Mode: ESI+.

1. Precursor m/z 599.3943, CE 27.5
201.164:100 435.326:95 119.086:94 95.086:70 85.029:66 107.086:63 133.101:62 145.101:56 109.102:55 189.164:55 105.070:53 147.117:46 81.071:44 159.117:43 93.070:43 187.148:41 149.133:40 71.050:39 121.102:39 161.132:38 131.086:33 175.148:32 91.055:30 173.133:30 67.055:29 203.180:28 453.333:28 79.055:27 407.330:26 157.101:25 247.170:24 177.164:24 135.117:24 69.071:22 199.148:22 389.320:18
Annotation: The ion is C36H55O7+.

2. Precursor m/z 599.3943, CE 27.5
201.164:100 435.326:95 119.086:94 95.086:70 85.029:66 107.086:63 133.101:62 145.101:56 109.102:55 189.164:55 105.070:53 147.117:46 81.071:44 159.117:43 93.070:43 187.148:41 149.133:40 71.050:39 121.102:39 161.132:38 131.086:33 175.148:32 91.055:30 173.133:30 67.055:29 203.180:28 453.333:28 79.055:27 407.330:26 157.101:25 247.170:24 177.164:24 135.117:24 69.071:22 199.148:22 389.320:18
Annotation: The ion is C36H55O7+.

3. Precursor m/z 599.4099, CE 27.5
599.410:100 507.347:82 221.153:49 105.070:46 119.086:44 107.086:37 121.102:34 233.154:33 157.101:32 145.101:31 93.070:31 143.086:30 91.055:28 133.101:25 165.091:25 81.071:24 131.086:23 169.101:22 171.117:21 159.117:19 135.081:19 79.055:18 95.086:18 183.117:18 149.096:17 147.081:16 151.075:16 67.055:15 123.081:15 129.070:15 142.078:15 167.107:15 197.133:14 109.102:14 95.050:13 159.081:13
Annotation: The ion is C40H55O4+. Class: Prenol lipids.

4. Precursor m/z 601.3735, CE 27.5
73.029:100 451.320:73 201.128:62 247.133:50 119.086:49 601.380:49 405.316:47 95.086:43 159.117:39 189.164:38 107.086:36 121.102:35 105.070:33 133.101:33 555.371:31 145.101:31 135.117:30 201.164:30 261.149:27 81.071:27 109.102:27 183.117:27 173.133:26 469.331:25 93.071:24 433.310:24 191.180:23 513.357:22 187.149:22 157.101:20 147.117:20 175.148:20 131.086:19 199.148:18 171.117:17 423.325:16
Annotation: Peaks explained: 451.320 C30H43O3+, 201.128 C14H17O+, 73.029 C3H5O2+. The ion is C35H53O8+.

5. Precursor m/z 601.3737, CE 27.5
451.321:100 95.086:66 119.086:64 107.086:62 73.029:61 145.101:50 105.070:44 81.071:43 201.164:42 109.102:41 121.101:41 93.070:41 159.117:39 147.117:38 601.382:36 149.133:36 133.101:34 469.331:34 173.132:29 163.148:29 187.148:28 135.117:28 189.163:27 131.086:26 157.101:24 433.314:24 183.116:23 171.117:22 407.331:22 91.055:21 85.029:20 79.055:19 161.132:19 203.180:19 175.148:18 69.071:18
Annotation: Fragment formulas: 451.321 C30H43O3+, 95.086 C7H11+. The ion is C35H53O8+.

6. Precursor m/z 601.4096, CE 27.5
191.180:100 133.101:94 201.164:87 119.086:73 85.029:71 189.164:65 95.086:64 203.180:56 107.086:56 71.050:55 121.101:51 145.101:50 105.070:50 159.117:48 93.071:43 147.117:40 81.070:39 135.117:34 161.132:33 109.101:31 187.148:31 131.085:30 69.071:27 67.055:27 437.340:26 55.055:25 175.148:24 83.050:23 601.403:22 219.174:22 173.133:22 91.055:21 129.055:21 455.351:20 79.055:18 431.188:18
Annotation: Main product ions: 201.164 C15H21+, 191.180 C14H23+, 133.101 C10H13+. The ion is C36H57O7+. Class: Prenol lipids.

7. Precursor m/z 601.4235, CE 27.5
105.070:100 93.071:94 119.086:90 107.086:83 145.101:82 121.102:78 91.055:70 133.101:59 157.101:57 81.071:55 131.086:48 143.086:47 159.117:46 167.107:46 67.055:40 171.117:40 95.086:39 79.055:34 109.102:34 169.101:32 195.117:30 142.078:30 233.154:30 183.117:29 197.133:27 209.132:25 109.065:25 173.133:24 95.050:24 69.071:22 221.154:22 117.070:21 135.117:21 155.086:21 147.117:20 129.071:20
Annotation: Assigned ions: 119.086 C9H11+, 105.070 C8H9+, 93.071 C7H9+. The ion is C40H57O4+.

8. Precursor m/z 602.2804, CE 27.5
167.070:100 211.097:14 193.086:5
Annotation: Ion C28H44NO13+, likely [M+NH4]+ of C28H40O13; structure open.
Candidates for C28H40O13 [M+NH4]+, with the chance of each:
COc1cc(CCCO)cc(OC)c1OC(CO)Cc1cc(OC)c(OC2OC(CO)C(O)C(O)C2O)c(OC)c1: 0.14
COc1cc(CC(COC2OC(CO)C(O)C(O)C2O)Oc2c(OC)cc(CCCO)cc2OC)cc(OC)c1O (in silico): 0.05
COc1cc(CC(CO)C(COC2OC(CO)C(O)C(O)C2O)Cc2cc(OC)c(O)c(OC)c2)cc(OC)c1O: 0.03
other: 0.78

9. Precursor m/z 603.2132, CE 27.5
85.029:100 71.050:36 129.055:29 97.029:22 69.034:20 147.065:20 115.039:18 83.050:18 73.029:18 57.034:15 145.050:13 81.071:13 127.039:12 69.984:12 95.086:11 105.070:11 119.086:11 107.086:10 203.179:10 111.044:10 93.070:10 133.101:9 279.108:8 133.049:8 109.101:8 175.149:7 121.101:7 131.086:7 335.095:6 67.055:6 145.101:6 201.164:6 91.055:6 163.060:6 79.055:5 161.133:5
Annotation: The ion is C23H39O18+.

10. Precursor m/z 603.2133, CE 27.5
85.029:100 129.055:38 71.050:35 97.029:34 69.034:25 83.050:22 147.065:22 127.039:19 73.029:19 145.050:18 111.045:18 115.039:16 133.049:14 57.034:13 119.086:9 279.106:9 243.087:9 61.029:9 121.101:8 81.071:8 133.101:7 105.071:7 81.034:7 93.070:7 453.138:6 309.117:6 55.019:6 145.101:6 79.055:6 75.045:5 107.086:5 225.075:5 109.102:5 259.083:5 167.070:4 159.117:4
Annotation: The ion is C23H39O18+. Class: Organooxygen compounds.

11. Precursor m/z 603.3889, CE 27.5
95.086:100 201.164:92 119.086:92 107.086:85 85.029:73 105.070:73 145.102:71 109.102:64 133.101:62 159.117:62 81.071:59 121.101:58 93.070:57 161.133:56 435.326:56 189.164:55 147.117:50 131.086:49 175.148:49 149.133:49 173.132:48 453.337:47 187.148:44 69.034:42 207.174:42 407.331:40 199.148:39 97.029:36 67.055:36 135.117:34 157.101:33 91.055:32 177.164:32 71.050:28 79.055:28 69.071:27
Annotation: Assigned ions: 201.164 C15H21+, 95.086 C7H11+. The ion is C35H55O8+.

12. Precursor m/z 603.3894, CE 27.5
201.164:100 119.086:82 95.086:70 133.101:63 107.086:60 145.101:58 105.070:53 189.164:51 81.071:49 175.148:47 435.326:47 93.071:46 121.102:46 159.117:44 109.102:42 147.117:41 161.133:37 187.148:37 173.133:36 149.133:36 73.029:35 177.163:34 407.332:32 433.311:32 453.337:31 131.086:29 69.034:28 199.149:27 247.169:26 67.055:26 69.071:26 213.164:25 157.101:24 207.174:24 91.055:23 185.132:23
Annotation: Main product ions: 201.164 C15H21+, 119.086 C9H11+, 95.086 C7H11+. The ion is C35H55O8+.

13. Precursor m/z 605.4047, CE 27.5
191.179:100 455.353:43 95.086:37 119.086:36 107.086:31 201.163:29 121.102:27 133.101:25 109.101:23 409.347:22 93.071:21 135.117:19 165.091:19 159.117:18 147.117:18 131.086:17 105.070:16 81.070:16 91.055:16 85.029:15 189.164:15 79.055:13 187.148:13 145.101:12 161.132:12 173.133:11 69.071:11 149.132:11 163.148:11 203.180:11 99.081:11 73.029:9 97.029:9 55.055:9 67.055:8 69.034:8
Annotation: Ion C35H57O8+, likely [M+H]+ of C35H56O8; structure open.

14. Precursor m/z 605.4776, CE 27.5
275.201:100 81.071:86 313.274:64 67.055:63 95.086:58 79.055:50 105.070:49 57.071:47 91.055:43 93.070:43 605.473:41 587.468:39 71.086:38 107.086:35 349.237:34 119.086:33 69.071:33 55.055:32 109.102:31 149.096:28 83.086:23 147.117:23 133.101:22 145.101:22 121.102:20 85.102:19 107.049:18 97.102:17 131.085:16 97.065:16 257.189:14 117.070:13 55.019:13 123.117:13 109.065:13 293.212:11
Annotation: Assigned ions: 313.274 C19H37O3+, 275.201 C18H27O2+, 81.071 C6H9+, 67.055 C5H7+. The ion is C37H65O6+.

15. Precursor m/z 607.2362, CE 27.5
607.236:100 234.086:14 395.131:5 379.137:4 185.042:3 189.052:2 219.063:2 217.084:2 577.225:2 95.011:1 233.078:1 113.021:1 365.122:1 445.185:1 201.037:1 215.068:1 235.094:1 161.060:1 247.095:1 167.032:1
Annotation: Ion C28H40NaO13+, likely [M+Na]+ of C28H40O13; structure open.
Candidates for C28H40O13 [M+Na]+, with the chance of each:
COc1cc(C(OC2OC(CO)C(O)C(O)C2O)C(C)Oc2c(OC)cc(CCCO)cc2OC)cc(OC)c1O (in silico): 0.08
COc1cc(CCCO)cc(OC)c1OC(CO)Cc1cc(OC)c(OC2OC(CO)C(O)C(O)C2O)c(OC)c1: 0.04
other: 0.88

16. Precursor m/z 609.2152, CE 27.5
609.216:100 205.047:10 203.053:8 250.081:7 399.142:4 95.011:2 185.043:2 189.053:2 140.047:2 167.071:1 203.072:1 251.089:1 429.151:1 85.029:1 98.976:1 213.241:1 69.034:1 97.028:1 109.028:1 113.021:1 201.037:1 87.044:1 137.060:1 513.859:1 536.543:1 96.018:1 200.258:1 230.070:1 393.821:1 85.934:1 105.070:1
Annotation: Fragment formulas: 205.047 C9H10NaO4+, 203.053 C6H12NaO6+. Ion C27H38NaO14+, likely [M+Na]+ of C27H38O14; structure open.

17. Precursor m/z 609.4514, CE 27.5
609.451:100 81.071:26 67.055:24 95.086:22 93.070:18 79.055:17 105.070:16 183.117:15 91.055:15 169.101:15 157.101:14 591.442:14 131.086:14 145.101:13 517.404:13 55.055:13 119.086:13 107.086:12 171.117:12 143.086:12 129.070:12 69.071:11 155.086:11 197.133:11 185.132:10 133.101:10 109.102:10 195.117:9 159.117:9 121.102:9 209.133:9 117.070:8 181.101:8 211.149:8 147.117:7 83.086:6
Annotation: The ion is C39H61O5+.

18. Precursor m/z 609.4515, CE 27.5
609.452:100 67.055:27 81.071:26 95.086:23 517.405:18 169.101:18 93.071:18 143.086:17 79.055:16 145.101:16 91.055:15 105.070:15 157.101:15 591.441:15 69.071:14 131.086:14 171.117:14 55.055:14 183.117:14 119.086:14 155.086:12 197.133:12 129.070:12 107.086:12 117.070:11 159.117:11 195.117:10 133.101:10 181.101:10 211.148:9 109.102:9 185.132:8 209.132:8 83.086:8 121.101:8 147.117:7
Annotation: The ion is C39H61O5+.

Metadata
Organism listed for the study: Ilex latifolia
Instrument: Q Exactive
Data set: Reference metabolome of Ilex latifolia, several tissues, redundant spectra removed
